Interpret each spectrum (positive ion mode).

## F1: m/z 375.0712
[127.0391,40] C6H7O3+
[137.0234,32] C7H5O3+
[139.0391,27] C7H7O3+
[163.0390,57] C9H7O3+
[165.0184,56] C8H5O4+
[166.0259,19] C8H6O4+•
[179.0339,33] C9H7O4+
[203.0340,32] C11H7O4+
[221.0445,19] C11H9O5+
[231.0289,73] C12H7O5+
[232.0367,100] C12H8O5+•
[245.0442,33]
[249.0393,25] C12H9O6+
[250.0472,67] C12H10O6+•
[263.0550,40] C13H11O6+
[287.0548,33]
[357.0601,18]
[375.0712,49] C18H15O9+ (precursor)
Result: C18H15O9+; most likely C18H14O9 as [M+H]+. No structure assigned. Eluted at 1.0 min.
Structure candidates for C18H14O9 [M+H]+, most likely first: Trifucol, Oc1cc(O)c(-c2c(O)cc(O)c(-c3c(O)cc(O)cc3O)c2O)c(O)c1, p=0.30; Oc1cc(O)cc(Oc2c(O)cc(O)c(-c3c(O)cc(O)cc3O)c2O)c1, p=0.07; 2,2-bis(2,4,6-trihydroxyphenyl)cyclohexane-1,3,5-trione, O=C1CC(=O)C(c2c(O)cc(O)cc2O)(c2c(O)cc(O)cc2O)C(=O)C1, p=0.04; Triphloroethol A, Oc1cc(O)cc(Oc2c(O)cc(O)cc2Oc2c(O)cc(O)cc2O)c1, p=0.03; none of these, p=0.56

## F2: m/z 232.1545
[60.0815,10] C3H10N+
[85.0289,100] C4H5O2+
[144.1019,2] C7H14NO2+
[173.0809,11] C8H13O4+
[232.1542,17] C11H22NO4+ (precursor)
Result: C11H22NO4, seen as [M]+: CAR 4:0. Branching and the place of the chain on the backbone are not determined. (acylcarnitine). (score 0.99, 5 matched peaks). Eluted at 1.2 min.

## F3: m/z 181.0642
[72.0449,14] C3H6NO+
[90.0555,29] C3H8NO2+
[92.0170,31] C2H6NOS+
[100.0760,32] C5H10NO+
[102.0555,5] C4H8NO2+
[107.0860,4]
[110.0274,100] C2H8NO2S+
[115.0872,4] C5H11N2O+
[116.0946,28]
[121.0652,5]
[134.0271,85] C4H8NO2S+
[135.0808,4]
[148.0843,5]
[152.0379,9] C4H10NO3S+
[157.9489,8]
[163.0544,11] C5H11N2O2S+
[164.0377,5] C5H10NO3S+
[181.0641,44] C5H13N2O3S+ (precursor)
Result: Composition C5H13N2O3S+; not identified further. Eluted at 1.2 min.

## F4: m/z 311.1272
[72.0451,5] C3H6NO+
[90.0553,18] C3H8NO2+
[92.0171,8] C2H6NOS+
[100.0763,7] C5H10NO+
[110.0273,40] C2H8NO2S+
[116.0951,5]
[134.0271,46] C4H8NO2S+
[152.0373,9]
[156.1022,2]
[157.1096,6]
[163.0534,13] C5H11N2O2S+
[164.0375,2]
[181.0642,100] C5H13N2O3S+
[184.0969,3]
[191.0482,3]
[213.1237,5] C10H17N2O3+
[228.1482,3]
[293.1161,21]
Result: C11H23N2O6S+; most likely C11H22N2O6S as [M+H]+. No structure assigned. Class: Carboxylic acids and derivatives. Eluted at 1.3 min.
Structure candidates for C11H22N2O6S [M+H]+, most likely first: CC(C)(CO)C(O)C(=O)NCCC(=O)NCCS(=O)O (in silico), p=0.20; none of these, p=0.80

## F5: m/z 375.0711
[127.0390,51] C6H7O3+
[137.0234,32] C7H5O3+
[139.0388,29] C7H7O3+
[163.0390,59] C9H7O3+
[165.0182,62] C8H5O4+
[166.0262,21] C8H6O4+•
[179.0339,47] C9H7O4+
[203.0341,38] C11H7O4+
[221.0442,20] C11H9O5+
[231.0290,90] C12H7O5+
[232.0366,100] C12H8O5+•
[245.0439,38]
[249.0394,31] C12H9O6+
[250.0471,68] C12H10O6+•
[263.0549,51] C13H11O6+
[287.0549,37]
[357.0614,21] C18H13O8+
[375.0707,61] C18H15O9+ (precursor)
Result: C18H15O9+; most likely C18H14O9 as [M+H]+. No structure assigned. Eluted at 1.4 min.
Structure candidates for C18H14O9 [M+H]+, most likely first: Trifucol, Oc1cc(O)c(-c2c(O)cc(O)c(-c3c(O)cc(O)cc3O)c2O)c(O)c1, p=0.30; Oc1cc(O)cc(Oc2c(O)cc(O)c(-c3c(O)cc(O)cc3O)c2O)c1, p=0.07; 2,2-bis(2,4,6-trihydroxyphenyl)cyclohexane-1,3,5-trione, O=C1CC(=O)C(c2c(O)cc(O)cc2O)(c2c(O)cc(O)cc2O)C(=O)C1, p=0.04; Triphloroethol A, Oc1cc(O)cc(Oc2c(O)cc(O)cc2Oc2c(O)cc(O)cc2O)c1, p=0.03; none of these, p=0.56

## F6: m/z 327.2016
[89.0603,100] C4H9O2+ from *CCOCCO
[91.0548,6] C7H7+
[133.0860,35] C6H13O3+ from *CCOCCOCCO
[199.9659,13]
[224.7744,5]
Result: C14H30O8, seen as [M+H]+; assigned to heptaethylene glycol, OCCOCCOCCOCCOCCOCCOCCO. Class: Organooxygen compounds. Eluted at 2.5 min.
Structure candidates for C14H30O8 [M+H]+, most likely first: heptaethylene glycol, OCCOCCOCCOCCOCCOCCOCCO, p=0.97; none of these, p=0.03

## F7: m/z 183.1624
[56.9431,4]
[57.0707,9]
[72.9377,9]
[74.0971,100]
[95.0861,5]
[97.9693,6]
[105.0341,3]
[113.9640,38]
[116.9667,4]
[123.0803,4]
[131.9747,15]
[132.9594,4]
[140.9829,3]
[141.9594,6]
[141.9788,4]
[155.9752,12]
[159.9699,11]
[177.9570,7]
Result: No annotation. Eluted at 3.0 min.

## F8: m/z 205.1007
[57.0342,24] C3H5O+
[61.0113,4]
[72.0450,20] C3H6NO+
[74.0606,3]
[78.0378,19] C2H8NS+
[86.0605,21] C4H8NO+
[102.0379,16] C4H8NS+
[114.0372,11] C5H8NS+
[117.0371,17] C5H9OS+
[120.0480,10] C4H10NOS+
[128.0708,100] C6H10NO2+
[131.0638,8] C5H11N2S+
[132.0476,19] C5H10NOS+
[134.0637,14] C5H12NOS+
[139.9819,3]
[149.0745,39] C5H13N2OS+
[194.9437,6]
[205.1025,17] C8H17N2O2S+ (precursor)
Result: C8H17N2O2S+; most likely C8H16N2O2S as [M+H]+. No structure assigned. Class: Carboxylic acids and derivatives. Eluted at 3.9 min.
Structure candidates for C8H16N2O2S [M+H]+, most likely first: CCC(=O)NCCC(=O)NCCS (in silico), p=0.10; none of these, p=0.90

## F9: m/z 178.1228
[50.0199,3]
[58.0660,4] C3H8N+
[64.0654,3]
[88.0222,22]
[105.0249,3]
[105.0703,35] C8H9+
[119.0848,4]
[133.0650,57] C9H9O+
[135.0804,26] C9H11O+
[151.0750,16]
[152.8824,3]
[154.9677,3]
[160.0841,10]
[178.1226,100] C11H16NO+ (precursor)
Result: Composition C11H16NO+; not identified further. Another ion of the same compound would help confirm this. Eluted at 5.7 min.

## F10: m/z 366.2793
[74.0969,6] C4H12N+
[84.0813,5] C5H10N+
[107.0862,6] C8H11+
[116.0287,5]
[131.0858,6] C10H11+
[134.0970,7] C9H12N+
[169.1003,4]
[174.1278,8] C12H16N+
[176.1430,19] C12H18N+
[335.8834,5]
[348.2678,14]
[366.2795,100] C25H36NO+ (precursor)
Result: Composition C25H36NO+; not identified further. Eluted at 6.0 min.
Structure candidates for C25H35NO [M+H]+, most likely first: C#CC1(O)CCC2C3CC=C4C=C(N5CCCC5)CCC4(C)C3CCC21C, p=0.26; C#CC1(O)CCC2C3CC=C4C=C(N5CCCCC5)CCC4C3CCC21C (in silico), p=0.07; C#CC1(O)CCC2C3CC=C4C=C(N5CCCC5)CCC4C3CCC21CC, p=0.05; none of these, p=0.62

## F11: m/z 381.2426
[93.0704,19] C7H9+
[95.0497,51] C6H7O+
[105.0705,23] C8H9+
[119.0861,19] C9H11+
[123.0808,17] C8H11O+
[131.0858,19] C10H11+
[133.1011,21] C10H13+
[143.0857,17] C11H11+
[145.1014,36] C11H13+
[147.0807,19] C10H11O+
[151.0753,28] C9H11O2+
[157.1016,24] C12H13+
[159.1172,19] C12H15+
[161.0961,29] C11H13O+
[173.0960,54] C12H13O+
[183.1171,23] C14H15+
[201.1277,18] C14H17O+
[381.2422,100] C25H33O3+ (precursor)
Result: Composition C25H33O3+; not identified further. Eluted at 6.1 min.

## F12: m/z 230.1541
[105.0702,5] C8H9+
[119.0857,12] C9H11+
[127.0597,3]
[133.0648,11] C9H9O+
[145.1012,33] C11H13+
[147.0814,3]
[147.1170,55] C11H15+
[148.1280,3]
[156.0933,9]
[161.0964,3]
[171.0558,6]
[171.1168,12] C13H15+
[174.1035,4]
[189.1274,100] C13H17O+
[201.7658,3]
[218.1420,13]
[230.1544,66] C15H20NO+ (precursor)
Result: Composition C15H20NO+; not identified further. Eluted at 6.4 min.

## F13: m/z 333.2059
[107.0857,12] C8H11+
[109.1015,100] C8H13+
[124.9402,5]
[135.0805,14] C9H11O+
[163.0760,18] C10H11O2+
[218.7662,14]
[333.2066,7] C20H29O4+ (precursor)
Result: Composition C20H29O4+; not identified further. Eluted at 7.2 min.

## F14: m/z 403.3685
[69.0706,11] C5H9+
[70.0658,4] C4H8N+
[72.0814,3]
[84.0814,42] C5H10N+
[95.0859,3]
[109.1016,7] C8H13+
[114.0918,28] C6H12NO+
[121.1016,4]
[123.1169,4] C9H15+
[131.1182,9] C6H15N2O+
[135.1171,3]
[143.1179,100] C7H15N2O+
[149.1328,6] C11H17+
[205.1964,5] C15H25+
[211.1807,4]
[222.9243,5]
[335.3051,35]
[403.3690,67] C26H47N2O+ (precursor)
Result: C26H47N2O+; most likely C26H46N2O as [M+H]+. No structure assigned. Eluted at 7.3 min.

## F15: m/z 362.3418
[69.0706,61] C5H9+
[71.0498,7] C4H7O+
[84.0815,9] C5H10N+
[102.0919,66] C5H12NO+
[109.1009,8] C8H13+
[135.1178,5] C10H15+
[292.2639,7] C19H34NO+
[294.2796,20] C19H36NO+
[362.3416,100] C24H44NO+ (precursor)
Result: C24H44NO+; most likely C24H43NO as [M+H]+. No structure assigned. Eluted at 7.6 min.

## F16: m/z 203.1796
[58.0658,5]
[67.0546,6] C5H7+
[81.0703,15] C6H9+
[93.0701,7] C7H9+
[95.0859,47] C7H11+
[105.0704,17] C8H9+
[107.0857,23] C8H11+
[109.1013,23] C8H13+
[119.0856,13] C9H11+
[121.1012,12] C9H13+
[133.1014,19] C10H13+
[147.1167,26] C11H15+
[161.1319,14]
[171.0552,11]
[203.1793,100] C15H23+ (precursor)
Result: Composition C15H23+; not identified further. Eluted at 7.6 min.

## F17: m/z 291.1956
[56.9575,5]
[93.0704,7] C7H9+
[111.0809,56] C7H11O+
[123.0805,14] C8H11O+
[149.0961,7] C10H13O+
[151.0753,100] C9H11O2+
[163.1122,5] C11H15O+
[179.1063,9] C11H15O2+
[189.1274,30] C13H17O+
[197.1175,7] C11H17O3+
[207.1383,61] C13H19O2+
[223.0944,6]
[291.1948,15] C18H27O3+ (precursor)
Result: Composition C18H27O3+; not identified further. Eluted at 7.7 min.

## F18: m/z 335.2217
[109.1016,14] C8H13+
[121.1013,14] C9H13+
[123.1168,11] C9H15+
[147.1166,20] C11H15+
[159.1173,7] C12H15+
[169.1212,6]
[173.0967,38] C12H13O+
[173.1321,9] C13H17+
[175.1125,14] C12H15O+
[197.1317,10]
[215.1436,13] C15H19O+
[219.1016,58] C13H15O3+
[243.2121,13] C18H27+
[253.1949,13]
[271.2060,100] C19H27O+
[289.2163,47] C19H29O2+
[317.2108,7]
Result: C20H31O4+; most likely C20H30O4 as [M+H]+. No structure assigned. Eluted at 8.2 min.

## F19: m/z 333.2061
[56.9460,4]
[70.9154,4]
[93.0702,6] C7H9+
[109.0651,17] C7H9O+
[121.1008,11] C9H13+
[135.0810,7] C9H11O+
[149.0963,100] C10H13O+
[157.1013,5] C12H13+
[197.1320,7]
[333.2053,8] C20H29O4+ (precursor)
Result: Composition C20H29O4+; not identified further. Eluted at 8.9 min.

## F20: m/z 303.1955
[95.0496,12] C6H7O+
[95.0859,22] C7H11+
[107.0857,15] C8H11+
[119.0857,9] C9H11+
[123.0807,43] C8H11O+
[133.1013,18] C10H13+
[135.1166,9] C10H15+
[147.0806,10] C10H11O+
[151.0752,66] C9H11O2+
[157.1016,11] C12H13+
[159.1171,9] C12H15+
[161.0965,14] C11H13O+
[175.1115,10] C12H15O+
[179.1067,18] C11H15O2+
[189.1272,22] C13H17O+
[207.1379,28] C13H19O2+
[257.1900,35] C18H25O+
[303.1956,100] C19H27O3+ (precursor)
Result: Composition C19H27O3+; not identified further. Eluted at 9.1 min.

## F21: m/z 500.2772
[57.0342,21] C3H5O+
[67.0549,77] C5H7+
[79.0548,71] C6H7+
[81.0705,66] C6H9+
[91.0547,70] C7H7+
[93.0704,74] C7H9+
[95.0860,53] C7H11+
[105.0701,41] C8H9+
[107.0860,40] C8H11+
[117.0702,36] C9H9+
[119.0858,52] C9H11+
[121.1014,23] C9H13+
[129.0548,32] C6H9O3+
[131.0858,54] C10H11+
[133.1013,26] C10H13+
[145.1012,27] C11H13+
[159.1173,21] C12H15+
[359.2583,100] C23H35O3+
Result: [M+H]+ of LPE 20:5, C25H42NO7P (rule-based lipid annotation). Double-bond position and branching are not determined. Eluted at 9.2 min.

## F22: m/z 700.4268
[87.0447,13] C4H7O2+
[89.0602,100] C4H9O2+
[91.0548,7] C7H7+
[105.0703,85] C8H9+
[119.0489,7] C8H7O+
[121.0650,86] C8H9O+
[131.0853,13] C10H11+
[133.0862,40] C6H13O3+
[147.0804,9] C10H11O+
[149.0954,6]
[165.0917,8] C10H13O2+
[177.1118,6] C8H17O4+
[185.0310,5]
[223.1136,6]
[269.1539,10] C18H21O2+
[303.3360,14]
[548.3270,5]
[567.0629,5]
Result: C36H62NO12+; most likely C36H58O12 as [M+NH4]+. No structure assigned. Eluted at 9.2 min.

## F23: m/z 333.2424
[57.0342,32] C3H5O+
[67.0549,31] C5H7+
[79.0548,29] C6H7+
[81.0704,35] C6H9+
[91.0548,31] C7H7+
[93.0704,33] C7H9+
[95.0860,33] C7H11+
[105.0703,100] C8H9+
[107.0858,20] C8H11+
[119.0857,31] C9H11+
[133.1013,36] C10H13+
[147.1168,23] C11H15+
[159.1167,21] C12H15+
[161.1326,20] C12H17+
[171.1170,23] C13H15+
[175.1483,34] C13H19+
[241.1951,31] C18H25+
[333.2425,48] C21H33O3+ (precursor)
Result: Composition C21H33O3+; not identified further. Eluted at 9.3 min.

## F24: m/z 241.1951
[81.0703,5] C6H9+
[95.0858,5] C7H11+
[117.0700,11] C9H9+
[119.0854,5] C9H11+
[129.0700,12] C10H9+
[131.0856,12] C10H11+
[133.1011,7] C10H13+
[143.0857,10] C11H11+
[145.1012,11] C11H13+
[147.1168,5] C11H15+
[157.1013,15] C12H13+
[159.1168,16] C12H15+
[171.1168,38] C13H15+
[173.1326,16] C13H17+
[185.1325,20] C14H17+
[199.1484,17] C15H19+
[213.1641,5] C16H21+
[241.1950,100] C18H25+ (precursor)
Result: Composition C18H25+; not identified further. Eluted at 9.3 min.

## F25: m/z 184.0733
[60.0815,16] C3H10N+
[68.0638,1]
[69.0342,2]
[86.0970,64] C5H12N+
[98.9844,4] H4O4P+
[104.1073,2]
[116.0714,2]
[125.0000,49] C2H6O4P+
[128.1436,5]
[141.9840,1]
[184.0735,100] C5H15NO4P+ (precursor)
Result: Composition C5H15NO4P+; not identified further. Eluted at 9.5 min.

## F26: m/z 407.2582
[93.0704,16] C7H9+
[95.0495,54] C6H7O+
[105.0703,35] C8H9+
[109.1015,100] C8H13+
[119.0858,31] C9H11+
[121.0651,19] C8H9O+
[133.1011,14] C10H13+
[135.0803,32] C9H11O+
[137.0962,35] C9H13O+
[143.0857,19] C11H11+
[145.1013,21] C11H13+
[157.1015,16] C12H13+
[159.0808,28] C11H11O+
[179.1067,73] C11H15O2+
[199.1113,15]
[227.1422,14]
[237.1279,15] C17H17O+
[407.2541,27]
Result: Composition C27H35O3+; not identified further. Another ion of the same compound would help confirm this. Eluted at 9.8 min.

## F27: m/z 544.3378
[55.0550,3]
[57.0706,5] C4H9+
[67.0550,5] C5H7+
[69.0705,10] C5H9+
[71.0736,4]
[71.0862,3]
[81.0705,7] C6H9+
[83.0863,9] C6H11+
[86.0970,37] C5H12N+
[95.0858,8] C7H11+
[97.1018,7] C7H13+
[109.1015,3]
[121.1017,5] C9H13+
[135.1171,4] C10H15+
[146.9819,100] C2H5NaO4P+
[339.2893,32]
[485.2636,27]
[544.3364,4] C26H52NNaO7P+ (precursor)
Result: [M+Na]+ of LPC 18:1, C26H52NO7P. Eluted at 9.8 min.

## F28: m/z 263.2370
[57.0706,15] C4H9+
[67.0549,68] C5H7+
[69.0705,21] C5H9+
[79.0549,12] C6H7+
[81.0705,100] C6H9+
[83.0862,18] C6H11+
[93.0704,19] C7H9+
[95.0860,98] C7H11+
[107.0859,12] C8H11+
[109.1015,58] C8H13+
[119.0859,13] C9H11+
[121.1014,20] C9H13+
[123.1171,26] C9H15+
[133.1015,18] C10H13+
[135.1168,13] C10H15+
[147.1169,14] C11H15+
[245.2262,28] C18H29+
[263.2370,43] C18H31O+ (precursor)
Result: Composition C18H31O+; not identified further. Eluted at 9.9 min.

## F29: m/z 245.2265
[67.0550,25] C5H7+
[79.0548,21] C6H7+
[81.0704,28] C6H9+
[91.0547,19] C7H7+
[93.0703,19] C7H9+
[95.0860,33] C7H11+
[105.0701,15] C8H9+
[107.0862,22] C8H11+
[109.1015,15] C8H13+
[119.0859,23] C9H11+
[121.1014,30] C9H13+
[133.1012,41] C10H13+
[147.1171,26] C11H15+
[149.1325,13] C11H17+
[161.1328,43] C12H17+
[163.1486,20] C12H19+
[175.1482,30] C13H19+
[245.2264,100] C18H29+ (precursor)
Result: Composition C18H29+; not identified further. Co-elutes with F28, which gives this ion as a fragment: possibly formed in the source. Eluted at 9.9 min.

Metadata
Species: Alaria esculenta
Mass spectrometer: Q Exactive HF
Preparation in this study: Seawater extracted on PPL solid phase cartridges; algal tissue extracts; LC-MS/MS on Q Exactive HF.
Setting: kelp forest site 2
Material: algal tissue extract
Project: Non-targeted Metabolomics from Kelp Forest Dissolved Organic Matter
